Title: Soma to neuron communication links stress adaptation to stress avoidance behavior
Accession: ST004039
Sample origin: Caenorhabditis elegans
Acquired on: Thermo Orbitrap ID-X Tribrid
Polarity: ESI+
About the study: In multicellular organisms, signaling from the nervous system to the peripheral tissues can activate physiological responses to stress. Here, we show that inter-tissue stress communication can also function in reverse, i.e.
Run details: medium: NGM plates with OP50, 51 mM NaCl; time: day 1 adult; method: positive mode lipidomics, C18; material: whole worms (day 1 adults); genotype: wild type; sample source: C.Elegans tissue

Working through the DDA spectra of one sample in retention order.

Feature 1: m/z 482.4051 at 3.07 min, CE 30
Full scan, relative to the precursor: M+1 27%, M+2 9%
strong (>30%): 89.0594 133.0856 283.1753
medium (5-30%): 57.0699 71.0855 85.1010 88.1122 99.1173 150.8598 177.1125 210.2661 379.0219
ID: The ion is C25H56NO7+.
Peak assignments: 57.0699 C4H9+; 71.0855 C5H11+; 85.1010 C6H13+; 99.1173 C7H15+; 283.1753 C12H27O7+

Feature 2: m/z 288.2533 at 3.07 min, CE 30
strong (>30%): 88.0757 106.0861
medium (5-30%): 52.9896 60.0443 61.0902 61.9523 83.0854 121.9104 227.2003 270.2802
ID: [M+H]+ of C16H33NO3: Lauryl diethanolamide, CCCCCCCCCCCC(=O)N(CCO)CCO, or an isomer much like it. Class: Fatty Acyls.
Chance of each structure for C16H33NO3 [M+H]+: Lauryl diethanolamide, CCCCCCCCCCCC(=O)N(CCO)CCO 15%; something else 85%
Peak assignments: 60.0443 C2H6NO+; 83.0854 C6H11+; 88.0757 C4H10NO+; 106.0861 C4H12NO2+; 227.2003 C14H27O2+

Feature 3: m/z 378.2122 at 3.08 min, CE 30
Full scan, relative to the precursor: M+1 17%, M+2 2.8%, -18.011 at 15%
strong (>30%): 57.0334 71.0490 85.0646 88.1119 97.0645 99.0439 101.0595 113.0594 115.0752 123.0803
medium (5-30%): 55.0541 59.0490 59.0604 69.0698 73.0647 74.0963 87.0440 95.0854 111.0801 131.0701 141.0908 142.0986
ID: Tentative composition C17H32NO8+.
Peak assignments: 55.0541 C4H7+; 57.0334 C3H5O+; 59.0490 C3H7O+; 69.0698 C5H9+; 71.0490 C4H7O+; 73.0647 C4H9O+; 74.0963 C4H12N+; 85.0646 C5H9O+; 87.0440 C4H7O2+; 88.1119 C5H14N+; 95.0854 C7H11+; 97.0645 C6H9O+; 99.0439 C5H7O2+; 101.0595 C5H9O2+; 111.0801 C7H11O+; 113.0594 C6H9O2+; 115.0752 C6H11O2+; 123.0803 C8H11O+; 131.0701 C6H11O3+; 141.0908 C8H13O2+

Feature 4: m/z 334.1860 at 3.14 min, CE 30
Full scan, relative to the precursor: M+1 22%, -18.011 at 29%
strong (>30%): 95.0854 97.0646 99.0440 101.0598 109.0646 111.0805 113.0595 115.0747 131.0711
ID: The ion is C15H28NO7+.
Peak assignments: 95.0854 C7H11+; 97.0646 C6H9O+; 99.0440 C5H7O2+; 101.0598 C5H9O2+; 109.0646 C7H9O+; 111.0805 C7H11O+; 113.0595 C6H9O2+; 115.0747 C6H11O2+

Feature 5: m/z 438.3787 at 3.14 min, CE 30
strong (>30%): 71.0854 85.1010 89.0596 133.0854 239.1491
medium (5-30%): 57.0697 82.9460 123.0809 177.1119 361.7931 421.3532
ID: Ion C23H52NO6+, likely [M+NH4]+ of C23H48O6; structure open.
Chance of each structure for C23H48O6 [M+NH4]+: 2-[2-[2-[2-(2-tridecoxyethoxy)ethoxy]ethoxy]ethoxy]ethanol, CCCCCCCCCCCCCOCCOCCOCCOCCOCCO 30%; something else 70%
Peak assignments: 57.0697 C4H9+; 71.0854 C5H11+; 85.1010 C6H13+; 123.0809 C8H11O+; 239.1491 C10H23O6+

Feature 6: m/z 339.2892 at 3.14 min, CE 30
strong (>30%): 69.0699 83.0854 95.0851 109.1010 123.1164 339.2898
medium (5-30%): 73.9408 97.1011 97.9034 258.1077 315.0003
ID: The ion is C21H39O3+.
Peak assignments: 69.0699 C5H9+; 83.0854 C6H11+; 95.0851 C7H11+; 97.1011 C7H13+; 109.1010 C8H13+; 123.1164 C9H15+; 339.2898 C21H39O3+ (precursor)

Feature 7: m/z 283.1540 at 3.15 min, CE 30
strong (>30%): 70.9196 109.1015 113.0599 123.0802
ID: The ion is C15H23O5+.
Peak assignments: 109.1015 C8H13+; 113.0599 C6H9O2+; 123.0802 C8H11O+

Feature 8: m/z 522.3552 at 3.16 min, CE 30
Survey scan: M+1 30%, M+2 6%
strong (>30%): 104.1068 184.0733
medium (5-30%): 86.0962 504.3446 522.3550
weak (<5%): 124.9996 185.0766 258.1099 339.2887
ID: [M+H]+ of LPC 18:1, C26H52NO7P (rule-based lipid annotation).
Peak assignments: 86.0962 C5H12N+; 104.1068 C5H14NO+; 184.0733 C5H15NO4P+; 504.3446 C26H51NO6P+; 522.3550 C26H53NO7P+ (precursor)

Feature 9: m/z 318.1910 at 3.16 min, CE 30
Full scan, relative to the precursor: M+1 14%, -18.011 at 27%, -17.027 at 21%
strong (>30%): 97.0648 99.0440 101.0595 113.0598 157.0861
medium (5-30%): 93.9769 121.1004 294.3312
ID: Tentative composition C15H28NO6+.
Peak assignments: 97.0648 C6H9O+; 99.0440 C5H7O2+; 101.0595 C5H9O2+; 113.0598 C6H9O2+; 121.1004 C9H13+; 157.0861 C8H13O3+

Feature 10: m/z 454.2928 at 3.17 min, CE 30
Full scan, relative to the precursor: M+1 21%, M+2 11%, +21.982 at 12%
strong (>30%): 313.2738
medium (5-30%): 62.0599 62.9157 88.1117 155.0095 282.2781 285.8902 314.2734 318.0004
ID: Level 3: LPE 16:0 | C21H44NO7P | [M+H]+. Branching and the place of the chain on the backbone are not determined.
Peak assignments: 62.0599 C2H8NO+; 88.1117 C5H14N+; 155.0095 C3H8O5P+; 282.2781 C18H36NO+; 313.2738 C19H37O3+

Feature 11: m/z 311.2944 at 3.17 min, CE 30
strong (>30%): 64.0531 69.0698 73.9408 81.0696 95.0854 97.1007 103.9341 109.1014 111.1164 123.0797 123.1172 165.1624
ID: The ion is C20H39O2+.
Peak assignments: 69.0698 C5H9+; 81.0696 C6H9+; 95.0854 C7H11+; 97.1007 C7H13+; 109.1014 C8H13+; 111.1164 C8H15+; 123.0797 C8H11O+; 123.1172 C9H15+

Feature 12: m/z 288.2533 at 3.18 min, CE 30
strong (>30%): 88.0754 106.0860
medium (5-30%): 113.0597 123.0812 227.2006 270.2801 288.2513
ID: [M+H]+ of C16H33NO3: Lauryl diethanolamide, CCCCCCCCCCCC(=O)N(CCO)CCO, or an isomer much like it.
Chance of each structure for C16H33NO3 [M+H]+: Lauryl diethanolamide, CCCCCCCCCCCC(=O)N(CCO)CCO 15%; something else 85%
Peak assignments: 88.0754 C4H10NO+; 106.0860 C4H12NO2+; 113.0597 C6H9O2+; 123.0812 C8H11O+; 227.2006 C14H27O2+; 288.2513 C16H34NO3+ (precursor)

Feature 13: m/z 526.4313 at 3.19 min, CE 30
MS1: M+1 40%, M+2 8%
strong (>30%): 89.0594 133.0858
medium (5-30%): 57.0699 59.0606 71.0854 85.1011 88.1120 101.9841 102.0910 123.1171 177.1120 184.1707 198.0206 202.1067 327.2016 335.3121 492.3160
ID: The ion is C27H60NO8+.
Peak assignments: 57.0699 C4H9+; 71.0854 C5H11+; 85.1011 C6H13+; 123.1171 C9H15+; 202.1067 C9H16NO4+; 327.2016 C14H31O8+

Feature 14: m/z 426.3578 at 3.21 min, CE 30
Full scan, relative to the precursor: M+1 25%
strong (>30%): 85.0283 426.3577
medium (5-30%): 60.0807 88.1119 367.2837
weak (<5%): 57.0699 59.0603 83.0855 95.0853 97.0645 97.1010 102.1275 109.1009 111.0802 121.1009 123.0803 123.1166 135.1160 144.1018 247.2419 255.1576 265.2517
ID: The ion is C25H48NO4+.
Peak assignments: 60.0807 C3H10N+; 85.0283 C4H5O2+; 88.1119 C5H14N+; 109.1009 C8H13+; 144.1018 C7H14NO2+; 367.2837 C22H39O4+; 426.3577 C25H48NO4+ (precursor)

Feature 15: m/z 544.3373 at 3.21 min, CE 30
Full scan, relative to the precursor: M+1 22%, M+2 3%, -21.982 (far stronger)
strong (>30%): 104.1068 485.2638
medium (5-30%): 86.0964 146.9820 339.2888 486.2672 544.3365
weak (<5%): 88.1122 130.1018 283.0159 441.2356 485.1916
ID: Lipid LPC 18:1 (C26H52NO7P, [M+Na]+), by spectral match.
Peak assignments: 86.0964 C5H12N+; 104.1068 C5H14NO+; 146.9820 C2H5NaO4P+; 339.2888 C21H39O3+; 485.2638 C23H43NaO7P+; 544.3365 C26H52NNaO7P+ (precursor)

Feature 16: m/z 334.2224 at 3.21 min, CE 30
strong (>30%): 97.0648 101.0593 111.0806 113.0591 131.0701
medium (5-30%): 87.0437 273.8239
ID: The ion is C16H32NO6+.
Peak assignments: 87.0437 C4H7O2+; 97.0648 C6H9O+; 101.0593 C5H9O2+; 111.0806 C7H11O+; 113.0591 C6H9O2+; 131.0701 C6H11O3+

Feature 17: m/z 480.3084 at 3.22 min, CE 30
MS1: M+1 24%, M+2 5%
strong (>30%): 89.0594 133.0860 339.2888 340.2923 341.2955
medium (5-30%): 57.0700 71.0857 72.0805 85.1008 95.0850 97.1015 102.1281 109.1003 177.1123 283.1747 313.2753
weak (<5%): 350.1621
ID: LPE 18:1, C23H46NO7P, [M+H]+; lysophosphatidylethanolamine by its class-specific fragments.
Peak assignments: 57.0700 C4H9+; 71.0857 C5H11+; 72.0805 C4H10N+; 85.1008 C6H13+; 89.0594 C4H9O2+; 95.0850 C7H11+; 97.1015 C7H13+; 102.1281 C6H16N+; 109.1003 C8H13+; 133.0860 C6H13O3+; 177.1123 C8H17O4+; 339.2888 C21H39O3+

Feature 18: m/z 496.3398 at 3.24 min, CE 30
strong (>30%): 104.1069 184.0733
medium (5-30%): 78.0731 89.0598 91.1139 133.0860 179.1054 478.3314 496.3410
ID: The ion is C24H51NO7P+. May be an in-source fragment.
Peak assignments: 104.1069 C5H14NO+; 179.1054 C11H15O2+; 184.0733 C5H15NO4P+; 496.3410 C24H51NO7P+ (precursor)

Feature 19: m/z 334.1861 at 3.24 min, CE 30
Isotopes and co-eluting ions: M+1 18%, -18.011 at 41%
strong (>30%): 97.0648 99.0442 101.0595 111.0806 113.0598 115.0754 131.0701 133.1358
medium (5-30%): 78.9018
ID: The ion is C15H28NO7+.
Peak assignments: 97.0648 C6H9O+; 99.0442 C5H7O2+; 101.0595 C5H9O2+; 111.0806 C7H11O+; 113.0598 C6H9O2+; 115.0754 C6H11O2+; 131.0701 C6H11O3+

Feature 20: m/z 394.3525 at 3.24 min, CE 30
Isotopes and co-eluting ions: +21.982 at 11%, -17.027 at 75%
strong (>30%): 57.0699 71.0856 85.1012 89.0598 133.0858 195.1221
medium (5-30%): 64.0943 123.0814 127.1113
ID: Ion C21H48NO5+, likely [M+NH4]+ of C21H44O5; structure open. Class: Organooxygen compounds.
Chance of each structure for C21H44O5 [M+NH4]+: 2-[2-[2-(2-tridecoxyethoxy)ethoxy]ethoxy]ethanol, CCCCCCCCCCCCCOCCOCCOCCOCCO 30%; 2-[2-[2-[2-(11-methyldodecoxy)ethoxy]ethoxy]ethoxy]ethanol, CC(C)CCCCCCCCCCOCCOCCOCCOCCO 5%; something else 65%
Peak assignments: 57.0699 C4H9+; 71.0856 C5H11+; 85.1012 C6H13+; 127.1113 C8H15O+; 195.1221 C8H19O5+
